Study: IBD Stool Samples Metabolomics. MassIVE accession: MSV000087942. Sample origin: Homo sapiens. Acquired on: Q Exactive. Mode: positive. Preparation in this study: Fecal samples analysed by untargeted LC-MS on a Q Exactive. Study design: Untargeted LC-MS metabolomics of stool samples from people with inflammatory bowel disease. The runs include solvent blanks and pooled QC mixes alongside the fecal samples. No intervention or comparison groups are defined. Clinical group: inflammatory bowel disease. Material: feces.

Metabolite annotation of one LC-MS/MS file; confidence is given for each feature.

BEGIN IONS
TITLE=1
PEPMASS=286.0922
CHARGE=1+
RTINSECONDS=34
268.0819 999 C12H14NO6+ (loss of H2O)
208.0608 648 C10H10NO4+ (loss of C2H6O3)
178.0502 586 C9H8NO3+
229.1100 476
250.0713 406 C12H12NO5+ (loss of 2 H2O)
160.0395 380 C9H6NO2+
232.0606 349 C12H10NO4+ (loss of 3 H2O)
116.0709 337 C5H10NO2+
190.0504 327 C10H8NO3+ (loss of C2H8O4)
70.0655 225 C4H8N+
END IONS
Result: C12H16NO7+; most likely C12H15NO7 as [M+H]+. No structure assigned. Estimated probability 0.95.

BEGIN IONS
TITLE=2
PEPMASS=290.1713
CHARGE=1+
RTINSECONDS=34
173.1288 999 C8H17N2O2+
86.0965 668 C5H12N+
143.1182 530 C7H15N2O+
201.1238 206 C9H17N2O3+ (loss of C3H7NO2)
58.0656 165 C3H8N+
274.0347 160
272.0920 151
70.0655 131 C4H8N+
84.0810 107 C5H10N+
120.0658 107 C4H10NO3+
END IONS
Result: C12H24N3O5+; most likely C12H23N3O5 as [M+H]+. No structure assigned. Class: Carboxylic acids and derivatives. Estimated probability 0.95.
Candidates for C12H23N3O5 [M+H]+, with the chance of each: Leu-Ser-Ala, CC(C)CC(N)C(=O)NC(CO)C(=O)NC(C)C(=O)O: 0.08; Ser-Leu-Ala, CC(C)CC(NC(=O)C(N)CO)C(=O)NC(C)C(=O)O: 0.07; Gly-Leu-Thr, CC(C)CC(NC(=O)CN)C(=O)NC(C(=O)O)C(C)O: 0.06; something else: 0.79

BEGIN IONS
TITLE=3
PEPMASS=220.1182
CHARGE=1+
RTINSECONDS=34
90.0550 999 C3H8NO2+
220.1180 349 C9H18NO5+ precursor
202.1079 320 C9H16NO4+ (loss of H2O)
184.0972 231 C9H14NO3+ (loss of 2 H2O)
116.0344 153 C4H6NO3+
124.0760 107 C7H10NO+ (loss of C2H8O4)
72.0447 82 C3H6NO+
85.0649 76 C5H9O+
98.0237 70 C4H4NO2+
103.0754 67 C5H11O2+
END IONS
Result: Neutral formula C9H17NO5 ([M+H]+); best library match pantothenic acid, SMILES CC(C)(CO)C(O)C(=O)NCCC(=O)O. Compound class: Organooxygen compounds.

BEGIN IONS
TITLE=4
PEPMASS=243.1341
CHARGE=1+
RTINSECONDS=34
86.0966 999 C5H12N+
197.1290 826 C10H17N2O2+ (loss of CH2O2)
84.0445 631 C4H6NO+
132.1023 431 C6H14NO2+
72.0811 430 C4H10N+
100.1122 356 C6H14N+
129.0662 320 C5H9N2O2+
243.1339 176 C11H19N2O4+ precursor
84.0809 158 C5H10N+
70.0654 140 C4H8N+
END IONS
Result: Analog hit: Pyroglutamylvaline | CC(C)C(NC(=O)C1CCC(=O)N1)C(=O)O | [M+H]+ | delta +14.0157 | +CH2. Formula C11H18N2O4, [M+H]+. Treat the relationship as a lead only.

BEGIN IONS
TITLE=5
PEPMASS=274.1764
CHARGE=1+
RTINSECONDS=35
86.0966 999 C5H12N+
157.1337 819 C8H17N2O+
185.1289 242 C9H17N2O2+ (loss of C3H7NO2)
84.0809 212 C5H10N+
130.0867 169 C6H12NO2+
128.0709 116 C6H10NO2+
70.0654 85 C4H8N+
257.0919 79
72.0810 77 C4H10N+
158.1371 69
END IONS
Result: C12H24N3O4+; most likely C12H23N3O4 as [M+H]+. No structure assigned. Class: Polypeptides. Estimated probability 0.95.
Candidates for C12H23N3O4 [M+H]+, with the chance of each: Ile-Ala-Ala, CCC(C)C(N)C(=O)NC(C)C(=O)NC(C)C(=O)O: 0.15; Leu-Ala-Ala, CC(C)CC(N)C(=O)NC(C)C(=O)NC(C)C(=O)O: 0.11; something else: 0.74

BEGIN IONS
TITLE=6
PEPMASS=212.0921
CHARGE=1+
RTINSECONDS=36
194.0817 999 C10H12NO3+ (loss of H2O)
212.0921 435 C10H14NO4+ precursor
176.0709 375 C10H10NO2+ (loss of 2 H2O)
140.0710 185 C7H10NO2+ (loss of C3H4O2)
185.1038 177
166.0501 143 C8H8NO3+ (loss of C2H6O)
193.0977 140
195.1134 100
195.0852 99
147.0920 86
END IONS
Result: C10H14NO4+; most likely C10H13NO4 as [M+H]+. No structure assigned. Estimated probability 0.94.
Candidates for C10H13NO4 [M+H]+, with the chance of each: CC(O)CNc1cc(C(=O)O)ccc1O: 0.15; CC(CO)Nc1cc(C(=O)O)ccc1O: 0.05; something else: 0.80

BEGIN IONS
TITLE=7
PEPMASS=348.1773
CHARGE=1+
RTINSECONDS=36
201.1239 999 C9H17N2O3+
86.0966 486 C5H12N+
229.1184 144 C10H17N2O4+
120.0658 121 C4H10NO3+
202.1275 105
70.0655 98 C4H8N+
183.1135 88 C9H15N2O2+
74.0603 88 C3H8NO+
141.1025 79 C7H13N2O+
330.1663 63 C14H24N3O6+ (loss of H2O)
END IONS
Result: C14H26N3O7+; most likely C14H25N3O7 as [M+H]+. No structure assigned. Class: Polypeptides. Estimated probability 0.98.
Candidates for C14H25N3O7 [M+H]+, with the chance of each: Asp-Leu-Thr, CC(C)CC(NC(=O)C(N)CC(=O)O)C(=O)NC(C(=O)O)C(C)O: 0.13; Asp-Ile-Thr, CCC(C)C(NC(=O)C(N)CC(=O)O)C(=O)NC(C(=O)O)C(C)O: 0.07; something else: 0.80

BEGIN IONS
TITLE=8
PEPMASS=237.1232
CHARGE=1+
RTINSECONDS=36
120.0811 999 C8H10N+
220.1334 115
121.0844 100
237.1225 92 C12H17N2O3+ precursor
220.0972 85 C12H14NO3+ (loss of NH3)
72.0811 82 C4H10N+
222.0762 64
107.0493 63 C7H7O+
160.0759 60 C10H10NO+ (loss of C2H7NO2)
192.1027 39
END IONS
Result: C12H17N2O3+; most likely C12H16N2O3 as [M+H]+. No structure assigned. Estimated probability 0.93.

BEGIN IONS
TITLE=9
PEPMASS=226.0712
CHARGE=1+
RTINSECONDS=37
153.0423 999 C7H7NO3+•
180.0658 732 C9H10NO3+ (loss of CH2O2)
226.0712 202 C10H12NO5+ precursor
70.0655 177 C4H8N+
209.0924 140
162.0551 117 C9H8NO2+ (loss of CH2O2 + H2O)
181.0974 98
116.0708 92
181.0692 74
154.0456 72
END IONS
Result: C10H12NO5+; most likely C10H11NO5 as [M+H]+. No structure assigned. Class: Carboxylic acids and derivatives. Estimated probability 0.99.
Candidates for C10H11NO5 [M+H]+, with the chance of each: CC(Nc1cc(C(=O)O)ccc1O)C(=O)O: 0.30; something else: 0.70

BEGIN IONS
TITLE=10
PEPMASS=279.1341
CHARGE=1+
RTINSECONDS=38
136.0761 999 C8H10NO+ tyrosine immonium
116.0708 943 C5H10NO2+
70.0655 153 C4H8N+ pyrrolinium (proline/pyrrolidine immonium)
279.1338 143 C14H19N2O4+ precursor
137.0794 82
117.0741 58
119.0494 51 C8H7O+
114.0552 36 C5H8NO2+
91.0543 33 C7H7+ benzyl/tropylium
262.1074 33 C14H16NO4+ (loss of NH3)
END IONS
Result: [M+H]+ of tyrosyl-proline (C14H18N2O4); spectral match. C1CCC(C(=O)O)N1C(=O)C(N)Cc1ccc(O)cc1. Class: Carboxylic acids and derivatives.

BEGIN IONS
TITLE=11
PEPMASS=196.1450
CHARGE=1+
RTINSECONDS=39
95.0605 999 C5H7N2+
112.0871 544 C5H10N3+ (loss of C5H8O)
196.1451 533 C10H18N3O+ precursor
136.0761 280 C8H10NO+ (loss of C2H8N2)
178.0502 232
178.1342 182 C10H16N3+ (loss of H2O)
137.0601 129
136.0397 122
178.0867 94
179.0707 83
END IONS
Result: C10H18N3O+; most likely C10H17N3O as [M+H]+. No structure assigned. Class: Fatty Acyls. Estimated probability 0.96.

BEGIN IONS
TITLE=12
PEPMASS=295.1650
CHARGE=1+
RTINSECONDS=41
295.1647 999 C15H23N2O4+ precursor
84.0809 418 C5H10N+
130.0867 337 C6H12NO2+
115.0868 258 C5H11N2O+
96.0445 166 C5H6NO+
278.1024 150
143.0819 122 C6H11N2O2+
129.1024 104 C6H13N2O+
86.0966 103 C5H12N+
260.0921 98
END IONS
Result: C15H23N2O4+; most likely C15H22N2O4 as [M+H]+. No structure assigned. Class: Carboxylic acids and derivatives. Estimated probability 0.79.

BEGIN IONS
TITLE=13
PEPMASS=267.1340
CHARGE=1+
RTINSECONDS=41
267.1339 999 C13H19N2O4+ precursor
96.0445 549 C5H6NO+
123.0444 352 C7H7O2+
165.0549 238 C9H9O3+
120.0811 201 C8H10N+
88.0394 152 C3H6NO2+
140.0709 143 C7H10NO2+
250.0716 132
250.1074 122 C13H16NO4+ (loss of NH3)
84.0808 111 C5H10N+
END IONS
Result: C13H19N2O4+; most likely C13H18N2O4 as [M+H]+. No structure assigned. Estimated probability 0.73.
Candidates for C13H18N2O4 [M+H]+, with the chance of each: 2-(4-aminobutanoylamino)-3-(4-hydroxyphenyl)propanoic acid, NCCCC(=O)NC(Cc1ccc(O)cc1)C(=O)O: 0.41; CC(CC(N)=O)NC(Cc1ccc(O)cc1)C(=O)O: 0.14; something else: 0.45

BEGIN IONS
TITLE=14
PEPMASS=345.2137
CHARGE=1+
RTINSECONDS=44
118.0865 999 C5H12NO2+
72.0811 958 C4H10N+
182.1293 787 C9H16N3O+
183.1133 696 C9H15N2O2+
283.1291 528
200.1399 414 C9H18N3O2+
86.0966 334 C5H12N+
210.1243 320 C10H16N3O2+
327.2026 317 C15H27N4O4+ (loss of H2O)
211.1081 244 C10H15N2O3+
END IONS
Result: C15H29N4O5+; most likely C15H28N4O5 as [M+H]+. No structure assigned. Estimated probability 0.99.
Candidates for C15H28N4O5 [M+H]+, with the chance of each: Gln-Val-Val, CC(C)C(NC(=O)C(NC(=O)C(N)CCC(N)=O)C(C)C)C(=O)O: 0.24; something else: 0.76

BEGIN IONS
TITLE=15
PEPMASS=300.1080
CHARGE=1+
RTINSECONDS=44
282.0975 999 C13H16NO6+ (loss of H2O)
86.0966 842 C5H12N+
185.1653 447
208.0608 404 C10H10NO4+ (loss of C3H8O3)
283.1290 368
178.0504 297 C9H8NO3+
70.0655 267 C4H8N+
166.0500 251 C8H8NO3+
211.1078 251
72.0811 227 C4H10N+
END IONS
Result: C13H18NO7+; most likely C13H17NO7 as [M+H]+. No structure assigned. Estimated probability 0.93.
Candidates for C13H17NO7 [M+H]+, with the chance of each: CC1OC(Nc2ccc(O)c(C(=O)O)c2)C(O)C(O)C1O (in silico): 0.05; CC1OC(ONc2ccccc2C(=O)O)C(O)C(O)C1O: 0.03; CC1OC(ONc2cccc(C(=O)O)c2)C(O)C(O)C1O: 0.03; something else: 0.89

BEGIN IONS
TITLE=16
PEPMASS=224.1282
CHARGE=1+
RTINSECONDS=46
153.0422 999 C7H7NO3+•
224.1283 898 C12H18NO3+ precursor
180.0658 715 C9H10NO3+ (loss of C3H8)
178.1229 603 C11H16NO+ (loss of CH2O2)
146.0639 582
160.1123 469 C11H14N+ (loss of CH2O2 + H2O)
208.0970 301 C11H14NO3+ (loss of CH4)
155.9750 281
152.0710 269 C8H10NO2+ (loss of C4H8O)
200.9728 267
END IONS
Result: Composition C12H18NO3+; not identified further. Estimated probability 1.00.

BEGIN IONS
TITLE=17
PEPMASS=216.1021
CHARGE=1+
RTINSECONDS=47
121.0650 999 C8H9O+ (loss of C5H5NO)
96.0444 274 C5H6NO+
216.1020 244 C13H14NO2+ precursor
122.0683 100
198.0766 51
130.0502 49
70.0655 33
72.0811 29
93.0699 28
148.0607 21
END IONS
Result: C13H14NO2+; most likely C13H13NO2 as [M+H]+. No structure assigned. Estimated probability 0.79.

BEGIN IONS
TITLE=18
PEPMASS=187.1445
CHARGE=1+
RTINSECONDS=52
145.1338 999 C7H17N2O+ (loss of C2H2O)
128.1072 823 C7H14NO+ (loss of C2H5NO)
86.0965 667 C5H12N+
187.1444 247 C9H19N2O2+ precursor
129.1104 71
146.1371 65
72.0447 62 C3H6NO+
55.9349 48
163.9403 45
72.0811 43
END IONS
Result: Level 2: N-(5-acetamidopentyl)acetamide | C9H18N2O2 | [M+H]+ | CC(=O)NCCCCCNC(C)=O. Class: Organic acids and derivatives / Carboxylic acids and derivatives.

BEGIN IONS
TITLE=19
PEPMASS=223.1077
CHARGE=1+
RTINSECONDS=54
120.0810 999 C8H10N+
166.0865 647 C9H12NO2+ (loss of C2H3NO)
177.1026 206 C10H13N2O+ (loss of CH2O2)
206.0815 154
177.0662 109
121.0843 89
155.9749 79
200.9727 64
167.0898 62
223.1069 55 C11H15N2O3+ precursor
END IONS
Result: [M+H]+ of C11H14N2O3. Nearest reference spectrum Glycyl-L-phenylalanine, NCC(=O)NC(Cc1ccccc1)C(=O)O; the fit is partial, so an isomer is as likely. Compound class: Organic acids and derivatives / Carboxylic acids and derivatives.

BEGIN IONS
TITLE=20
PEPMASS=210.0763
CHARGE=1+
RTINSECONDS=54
192.0659 999 C10H10NO3+ (loss of H2O)
210.0764 496 C10H12NO4+ precursor
174.0553 490 C10H8NO2+ (loss of 2 H2O)
153.0423 310 C7H7NO3+•
146.0603 182 C9H8NO+ (loss of CH2O2 + H2O)
164.0706 179 C9H10NO2+ (loss of CH2O2)
96.0444 168 C5H6NO+
152.0344 152 C7H6NO3+ (loss of C3H6O)
148.0760 135 C9H10NO+ (loss of CH2O3)
137.0602 112 C8H9O2+ (loss of C2H3NO2)
END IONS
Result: C10H12NO4+; most likely C10H11NO4 as [M+H]+. No structure assigned. Estimated probability 0.90.
Candidates for C10H11NO4 [M+H]+, with the chance of each: CC(=O)CNc1cc(C(=O)O)ccc1O: 0.23; something else: 0.77
